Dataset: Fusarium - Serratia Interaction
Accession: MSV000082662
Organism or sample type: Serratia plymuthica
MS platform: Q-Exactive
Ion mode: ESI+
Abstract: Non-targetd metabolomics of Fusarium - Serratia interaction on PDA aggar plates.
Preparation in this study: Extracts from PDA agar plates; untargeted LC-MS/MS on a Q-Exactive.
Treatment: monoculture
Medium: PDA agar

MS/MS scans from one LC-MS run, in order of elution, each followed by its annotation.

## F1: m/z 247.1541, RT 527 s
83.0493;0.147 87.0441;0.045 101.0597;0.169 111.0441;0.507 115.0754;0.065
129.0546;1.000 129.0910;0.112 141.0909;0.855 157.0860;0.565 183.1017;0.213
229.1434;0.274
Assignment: Likely formula C12H22O5 ([M+H]+, ion C12H23O5+). Class: Fatty Acyls. Confidence 0.99.
Fragment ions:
- 229.1434 C12H21O4+ (loss of H2O)
- 183.1017 C10H15O3+ (loss of C2H8O2)
- 157.0860 C8H13O3+ (loss of C4H10O2)
- 141.0909 C8H13O2+
- 129.0910 C7H13O2+
- 129.0546 C6H9O3+
- 115.0754 C6H11O2+
- 111.0441 C6H7O2+
- 101.0597 C5H9O2+
- 87.0441 C4H7O2+
- 83.0493 C5H7O+

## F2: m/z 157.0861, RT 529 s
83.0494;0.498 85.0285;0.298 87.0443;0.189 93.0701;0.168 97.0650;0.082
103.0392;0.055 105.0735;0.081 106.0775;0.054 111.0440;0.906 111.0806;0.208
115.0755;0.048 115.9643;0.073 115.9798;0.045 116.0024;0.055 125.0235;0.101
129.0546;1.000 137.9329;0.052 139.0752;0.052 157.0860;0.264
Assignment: The ion is C8H13O3+. Confidence 1.00. Co-elutes with F1, which gives this ion as a fragment: possibly formed in the source.
Fragment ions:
- 157.0860 precursor
- 139.0752 C8H11O2+ (loss of H2O)
- 129.0546 C6H9O3+ (loss of C2H4)
- 115.0755 C6H11O2+ (loss of C2H2O)
- 111.0806 C7H11O+ (loss of CH2O2)
- 111.0440 C6H7O2+ (loss of C2H6O)
- 103.0392 C4H7O3+ (loss of C4H6)
- 97.0650 C6H9O+ (loss of C2H4O2)
- 93.0701 C7H9+ (loss of CH2O2 + H2O)
- 87.0443 C4H7O2+ (loss of C4H6O)
- 85.0285 C4H5O2+ (loss of C4H8O)
- 83.0494 C5H7O+ (loss of C3H6O2)

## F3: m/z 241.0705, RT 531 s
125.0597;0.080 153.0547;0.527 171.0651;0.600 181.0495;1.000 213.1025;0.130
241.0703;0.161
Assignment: Likely formula C11H12O6 ([M+H]+, ion C11H13O6+). Confidence 0.72.
Fragment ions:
- 241.0703 precursor
- 181.0495 C9H9O4+ (loss of C2H4O2)
- 171.0651 C8H11O4+ (loss of C3H2O2)
- 153.0547 C8H9O3+ (loss of C3H4O3)
- 125.0597 C7H9O2+

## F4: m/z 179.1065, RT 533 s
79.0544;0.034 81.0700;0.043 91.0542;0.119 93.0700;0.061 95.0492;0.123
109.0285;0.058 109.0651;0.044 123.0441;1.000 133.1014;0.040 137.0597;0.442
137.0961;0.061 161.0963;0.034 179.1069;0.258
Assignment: The ion is C11H15O2+. Confidence 1.00.
Fragment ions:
- 179.1069 precursor
- 137.0961 C9H13O+ (loss of C2H2O)
- 137.0597 C8H9O2+ (loss of C3H6)
- 133.1014 C10H13+ (loss of CH2O2)
- 123.0441 C7H7O2+ (loss of C4H8)
- 109.0651 C7H9O+ (loss of C4H6O)
- 109.0285 C6H5O2+ (loss of C5H10)
- 95.0492 C6H7O+ (loss of C5H8O)
- 93.0700 C7H9+ (loss of C4H6O2)
- 91.0542 C7H7+ (loss of C4H8O2)
- 81.0700 C6H9+ (loss of C5H6O2)

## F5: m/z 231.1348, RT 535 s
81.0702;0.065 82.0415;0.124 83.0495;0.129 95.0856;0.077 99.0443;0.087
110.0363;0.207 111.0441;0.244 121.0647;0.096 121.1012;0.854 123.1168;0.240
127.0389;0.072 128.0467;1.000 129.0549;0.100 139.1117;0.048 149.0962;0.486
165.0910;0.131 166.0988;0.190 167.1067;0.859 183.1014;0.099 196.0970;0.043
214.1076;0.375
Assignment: Likely formula C10H15NO4 ([M+NH4]+, ion C10H19N2O4+). Confidence 0.95.
Fragment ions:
- 214.1076 C10H16NO4+ (loss of NH3)
- 196.0970 C10H14NO3+ (loss of H2O + NH3)
- 139.1117 C9H15O+ (loss of CH4N2O3)
- 129.0549 C6H9O3+
- 127.0389 C6H7O3+
- 123.1168 C9H15+
- 121.1012 C9H13+
- 121.0647 C8H9O+
- 111.0441 C6H7O2+
- 110.0363 C6H6O2+•
- 99.0443 C5H7O2+
- 95.0856 C7H11+
- 83.0495 C5H7O+
- 81.0702 C6H9+

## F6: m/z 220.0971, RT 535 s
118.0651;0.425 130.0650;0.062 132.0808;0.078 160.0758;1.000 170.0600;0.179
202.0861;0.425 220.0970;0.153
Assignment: The ion is C12H14NO3+. Class: Indoles and derivatives. Confidence 1.00.
Fragment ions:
- 220.0970 precursor
- 202.0861 C12H12NO2+ (loss of H2O)
- 170.0600 C11H8NO+ (loss of CH6O2)
- 160.0758 C10H10NO+ (loss of C2H4O2)
- 132.0808 C9H10N+ (loss of C3H4O3)
- 130.0650 C9H8N+ (loss of C3H6O3)
- 118.0651 C8H8N+

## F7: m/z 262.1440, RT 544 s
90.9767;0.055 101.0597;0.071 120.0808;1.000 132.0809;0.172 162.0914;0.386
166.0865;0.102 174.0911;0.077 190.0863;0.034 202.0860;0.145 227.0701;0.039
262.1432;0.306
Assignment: Likely formula C15H19NO3 ([M+H]+, ion C15H20NO3+). Confidence 0.90.
Fragment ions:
- 262.1432 precursor
- 202.0860 C12H12NO2+ (loss of C3H8O)
- 174.0911 C11H12NO+ (loss of C4H8O2)
- 166.0865 C9H12NO2+ (loss of C6H8O)
- 162.0914 C10H12NO+
- 132.0809 C9H10N+
- 120.0808 C8H10N+
- 101.0597 C5H9O2+

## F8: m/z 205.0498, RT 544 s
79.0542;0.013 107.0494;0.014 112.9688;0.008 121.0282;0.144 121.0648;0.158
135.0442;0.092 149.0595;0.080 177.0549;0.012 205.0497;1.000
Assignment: Likely formula C11H8O4 ([M+H]+, ion C11H9O4+). Confidence 0.75.
Fragment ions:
- 205.0497 precursor
- 177.0549 C10H9O3+ (loss of CO)
- 149.0595 C9H9O2+ (loss of C2O2)
- 135.0442 C8H7O2+ (loss of C3H2O2)
- 121.0648 C8H9O+ (loss of C3O3)
- 121.0282 C7H5O2+ (loss of C4H4O2)
- 107.0494 C7H7O+ (loss of C4H2O3)
Possible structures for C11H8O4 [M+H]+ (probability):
- 3-hydroxy-2-(4-hydroxyphenyl)pyran-4-one, O=c1ccoc(-c2ccc(O)cc2)c1O (0.05)
- 6-[(E)-2-(furan-2-yl)ethenyl]-4-hydroxypyran-2-one, O=c1cc(O)cc(C=Cc2ccco2)o1 (0.05)
- other (0.90)

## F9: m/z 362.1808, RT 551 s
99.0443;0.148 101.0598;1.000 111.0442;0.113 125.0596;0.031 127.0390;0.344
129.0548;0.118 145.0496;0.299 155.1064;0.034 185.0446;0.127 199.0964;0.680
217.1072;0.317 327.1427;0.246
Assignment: Likely formula C16H24O8 ([M+NH4]+, ion C16H28NO8+). Confidence 0.98.
Fragment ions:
- 327.1427 C16H23O7+ (loss of H2O + NH3)
- 217.1072 C10H17O5+
- 199.0964 C10H15O4+
- 185.0446 C8H9O5+
- 145.0496 C6H9O4+
- 129.0548 C6H9O3+
- 127.0390 C6H7O3+
- 111.0442 C6H7O2+
- 101.0598 C5H9O2+
- 99.0443 C5H7O2+

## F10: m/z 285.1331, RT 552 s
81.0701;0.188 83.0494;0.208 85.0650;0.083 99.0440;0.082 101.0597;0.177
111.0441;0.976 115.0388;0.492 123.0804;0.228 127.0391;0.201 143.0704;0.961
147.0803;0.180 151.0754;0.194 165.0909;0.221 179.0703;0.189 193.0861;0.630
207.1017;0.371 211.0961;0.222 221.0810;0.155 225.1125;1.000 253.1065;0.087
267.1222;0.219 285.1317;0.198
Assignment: The ion is C14H21O6+. Confidence 0.99.
Fragment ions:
- 285.1317 precursor
- 267.1222 C14H19O5+ (loss of H2O)
- 253.1065 C13H17O5+ (loss of CH4O)
- 225.1125 C12H17O4+ (loss of C2H4O2)
- 221.0810 C12H13O4+ (loss of C2H8O2)
- 211.0961 C11H15O4+ (loss of C3H6O2)
- 207.1017 C12H15O3+ (loss of C2H6O3)
- 193.0861 C11H13O3+ (loss of C3H8O3)
- 179.0703 C10H11O3+
- 165.0909 C10H13O2+
- 151.0754 C9H11O2+
- 147.0803 C10H11O+
- 143.0704 C7H11O3+
- 127.0391 C6H7O3+
- 123.0804 C8H11O+
- 115.0388 C5H7O3+
- 111.0441 C6H7O2+
- 101.0597 C5H9O2+
- 99.0440 C5H7O2+
- 85.0650 C5H9O+
- 83.0494 C5H7O+
- 81.0701 C6H9+

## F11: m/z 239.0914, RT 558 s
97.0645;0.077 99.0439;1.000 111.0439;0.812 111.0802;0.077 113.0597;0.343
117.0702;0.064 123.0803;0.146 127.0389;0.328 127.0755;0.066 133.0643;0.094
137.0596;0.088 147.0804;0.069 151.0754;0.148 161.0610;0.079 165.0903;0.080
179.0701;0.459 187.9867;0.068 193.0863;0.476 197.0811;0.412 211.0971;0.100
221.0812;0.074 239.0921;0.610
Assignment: The ion is C12H15O5+. Confidence 1.00.
Fragment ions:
- 239.0921 precursor
- 221.0812 C12H13O4+ (loss of H2O)
- 211.0971 C11H15O4+ (loss of CO)
- 197.0811 C10H13O4+ (loss of C2H2O)
- 193.0863 C11H13O3+ (loss of CH2O2)
- 179.0701 C10H11O3+ (loss of C2H4O2)
- 165.0903 C10H13O2+ (loss of C2H2O3)
- 151.0754 C9H11O2+ (loss of C3H4O3)
- 147.0804 C10H11O+ (loss of C2H4O4)
- 137.0596 C8H9O2+
- 133.0643 C9H9O+
- 127.0755 C7H11O2+
- 127.0389 C6H7O3+
- 123.0803 C8H11O+
- 117.0702 C9H9+
- 113.0597 C6H9O2+
- 111.0802 C7H11O+
- 111.0439 C6H7O2+
- 99.0439 C5H7O2+
- 97.0645 C6H9O+

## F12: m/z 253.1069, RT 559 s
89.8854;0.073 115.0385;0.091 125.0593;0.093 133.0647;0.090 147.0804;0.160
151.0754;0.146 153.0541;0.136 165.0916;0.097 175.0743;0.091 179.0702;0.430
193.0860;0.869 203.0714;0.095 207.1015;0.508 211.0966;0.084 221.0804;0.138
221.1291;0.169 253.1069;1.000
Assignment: The ion is C13H17O5+. Confidence 1.00.
Fragment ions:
- 253.1069 precursor
- 221.0804 C12H13O4+ (loss of CH4O)
- 211.0966 C11H15O4+ (loss of C2H2O)
- 207.1015 C12H15O3+ (loss of CH2O2)
- 203.0714 C12H11O3+ (loss of CH6O2)
- 193.0860 C11H13O3+ (loss of C2H4O2)
- 179.0702 C10H11O3+ (loss of C3H6O2)
- 165.0916 C10H13O2+ (loss of C3H4O3)
- 153.0541 C8H9O3+
- 151.0754 C9H11O2+
- 147.0804 C10H11O+
- 133.0647 C9H9O+
- 125.0593 C7H9O2+
- 115.0385 C5H7O3+

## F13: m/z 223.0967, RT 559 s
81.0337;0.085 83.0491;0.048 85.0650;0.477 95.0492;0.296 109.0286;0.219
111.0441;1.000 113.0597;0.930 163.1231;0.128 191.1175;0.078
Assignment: The ion is C12H15O4+. Confidence 1.00.
Fragment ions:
- 113.0597 C6H9O2+
- 111.0441 C6H7O2+
- 109.0286 C6H5O2+
- 95.0492 C6H7O+
- 85.0650 C5H9O+
- 83.0491 C5H7O+
- 81.0337 C5H5O+

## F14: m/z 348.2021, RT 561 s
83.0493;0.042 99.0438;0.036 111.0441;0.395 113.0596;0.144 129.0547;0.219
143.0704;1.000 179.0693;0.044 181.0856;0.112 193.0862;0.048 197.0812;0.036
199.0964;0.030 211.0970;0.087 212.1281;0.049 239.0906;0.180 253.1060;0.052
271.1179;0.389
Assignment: Likely formula C16H26O7 ([M+NH4]+, ion C16H30NO7+). Confidence 0.98.
Fragment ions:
- 271.1179 C13H19O6+ (loss of C3H11NO)
- 253.1060 C13H17O5+ (loss of C3H13NO2)
- 212.1281 C11H18NO3+
- 181.0856 C10H13O3+
- 143.0704 C7H11O3+
- 129.0547 C6H9O3+
- 113.0596 C6H9O2+
- 111.0441 C6H7O2+
- 83.0493 C5H7O+

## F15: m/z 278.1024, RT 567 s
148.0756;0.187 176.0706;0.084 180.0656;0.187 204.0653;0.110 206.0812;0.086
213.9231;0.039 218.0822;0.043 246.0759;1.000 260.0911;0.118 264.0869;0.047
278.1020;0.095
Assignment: The ion is C14H16NO5+. Confidence 0.99.
Fragment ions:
- 278.1020 precursor
- 264.0869 C13H14NO5+ (loss of CH2)
- 260.0911 C14H14NO4+ (loss of H2O)
- 246.0759 C13H12NO4+ (loss of CH4O)
- 218.0822 C12H12NO3+ (loss of C2H4O2)
- 206.0812 C11H12NO3+ (loss of C3H4O2)
- 204.0653 C11H10NO3+ (loss of C3H6O2)
- 180.0656 C9H10NO3+ (loss of C5H6O2)
- 176.0706 C10H10NO2+
- 148.0756 C9H10NO+

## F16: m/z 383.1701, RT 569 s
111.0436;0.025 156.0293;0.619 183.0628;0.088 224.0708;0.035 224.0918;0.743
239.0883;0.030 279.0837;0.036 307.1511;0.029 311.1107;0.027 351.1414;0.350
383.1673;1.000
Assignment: No annotation.

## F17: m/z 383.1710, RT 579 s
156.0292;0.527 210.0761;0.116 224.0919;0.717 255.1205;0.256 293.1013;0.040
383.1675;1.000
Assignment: Not annotated.

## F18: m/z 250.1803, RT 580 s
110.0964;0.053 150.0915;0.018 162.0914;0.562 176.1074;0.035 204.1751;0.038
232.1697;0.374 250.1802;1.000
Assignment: Likely formula C15H23NO2 ([M+H]+, ion C15H24NO2+). Confidence 0.87.
Fragment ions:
- 250.1802 precursor
- 232.1697 C15H22NO+ (loss of H2O)
- 204.1751 C14H22N+ (loss of CH2O2)
- 176.1074 C11H14NO+ (loss of C4H10O)
- 162.0914 C10H12NO+ (loss of C5H12O)
- 110.0964 C7H12N+

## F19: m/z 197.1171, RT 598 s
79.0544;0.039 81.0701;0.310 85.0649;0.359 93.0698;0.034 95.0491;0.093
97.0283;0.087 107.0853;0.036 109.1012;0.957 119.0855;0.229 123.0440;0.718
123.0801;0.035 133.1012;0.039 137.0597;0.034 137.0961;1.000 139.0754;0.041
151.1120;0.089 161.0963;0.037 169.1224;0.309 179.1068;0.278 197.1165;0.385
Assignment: The ion is C11H17O3+. Confidence 0.99.
Fragment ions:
- 197.1165 precursor
- 179.1068 C11H15O2+ (loss of H2O)
- 169.1224 C10H17O2+ (loss of CO)
- 151.1120 C10H15O+ (loss of CH2O2)
- 139.0754 C8H11O2+ (loss of C3H6O)
- 137.0961 C9H13O+ (loss of C2H4O2)
- 123.0440 C7H7O2+ (loss of C4H10O)
- 119.0855 C9H11+ (loss of C2H6O3)
- 109.1012 C8H13+ (loss of C3H4O3)
- 97.0283 C5H5O2+
- 95.0491 C6H7O+
- 85.0649 C5H9O+
- 81.0701 C6H9+

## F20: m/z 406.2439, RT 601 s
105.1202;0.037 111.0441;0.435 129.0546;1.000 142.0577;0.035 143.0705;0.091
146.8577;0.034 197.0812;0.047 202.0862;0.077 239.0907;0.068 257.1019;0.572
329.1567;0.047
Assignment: Unassigned.

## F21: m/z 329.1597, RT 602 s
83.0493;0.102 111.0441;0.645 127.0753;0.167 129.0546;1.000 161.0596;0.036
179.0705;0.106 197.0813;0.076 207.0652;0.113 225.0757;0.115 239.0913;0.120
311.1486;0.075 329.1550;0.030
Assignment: Tentative composition C16H25O7+. Confidence 0.50.
Fragment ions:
- 311.1486 C16H23O6+ (loss of H2O)
- 239.0913 C12H15O5+ (loss of C4H10O2)
- 225.0757 C11H13O5+
- 197.0813 C10H13O4+
- 179.0705 C10H11O3+
- 129.0546 C6H9O3+
- 127.0753 C7H11O2+
- 111.0441 C6H7O2+
- 83.0493 C5H7O+

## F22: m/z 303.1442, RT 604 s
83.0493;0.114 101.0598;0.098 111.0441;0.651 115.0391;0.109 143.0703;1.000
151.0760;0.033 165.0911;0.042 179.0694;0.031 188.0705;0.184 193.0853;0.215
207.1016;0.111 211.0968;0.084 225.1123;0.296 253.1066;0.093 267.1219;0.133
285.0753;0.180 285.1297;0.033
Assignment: The ion is C14H23O7+. Confidence 0.99.
Fragment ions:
- 267.1219 C14H19O5+ (loss of 2 H2O)
- 253.1066 C13H17O5+ (loss of CH6O2)
- 225.1123 C12H17O4+ (loss of C2H6O3)
- 211.0968 C11H15O4+ (loss of C3H8O3)
- 207.1016 C12H15O3+ (loss of C2H8O4)
- 193.0853 C11H13O3+
- 165.0911 C10H13O2+
- 143.0703 C7H11O3+
- 115.0391 C5H7O3+
- 111.0441 C6H7O2+
- 101.0598 C5H9O2+
- 83.0493 C5H7O+
Possible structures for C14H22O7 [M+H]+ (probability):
- 6-O-(6-methoxy-6-oxohexanoyl) 1-O-methyl hexanedioate, COC(=O)CCCCC(=O)OC(=O)CCCCC(=O)OC (0.11)
- other (0.89)

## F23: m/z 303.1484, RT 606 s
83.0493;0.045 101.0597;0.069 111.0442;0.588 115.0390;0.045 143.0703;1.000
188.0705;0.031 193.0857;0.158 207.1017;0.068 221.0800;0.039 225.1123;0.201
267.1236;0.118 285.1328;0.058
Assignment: Unknown.

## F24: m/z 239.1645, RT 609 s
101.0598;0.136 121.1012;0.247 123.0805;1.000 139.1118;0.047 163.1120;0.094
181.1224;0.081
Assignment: Likely formula C14H22O3 ([M+H]+, ion C14H23O3+). Confidence 0.85.
Fragment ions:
- 181.1224 C11H17O2+ (loss of C3H6O)
- 163.1120 C11H15O+ (loss of C3H8O2)
- 139.1118 C9H15O+
- 123.0805 C8H11O+
- 121.1012 C9H13+
- 101.0598 C5H9O2+

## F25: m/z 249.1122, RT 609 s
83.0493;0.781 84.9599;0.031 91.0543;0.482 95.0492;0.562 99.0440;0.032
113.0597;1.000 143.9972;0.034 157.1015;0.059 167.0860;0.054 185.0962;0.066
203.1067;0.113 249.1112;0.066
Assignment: The ion is C14H17O4+. Confidence 1.00.
Fragment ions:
- 249.1112 precursor
- 203.1067 C13H15O2+ (loss of CH2O2)
- 185.0962 C13H13O+ (loss of CH2O2 + H2O)
- 167.0860 C13H11+ (loss of CH6O4)
- 157.1015 C12H13+ (loss of C2H4O4)
- 113.0597 C6H9O2+
- 95.0492 C6H7O+
- 91.0543 C7H7+
- 83.0493 C5H7O+
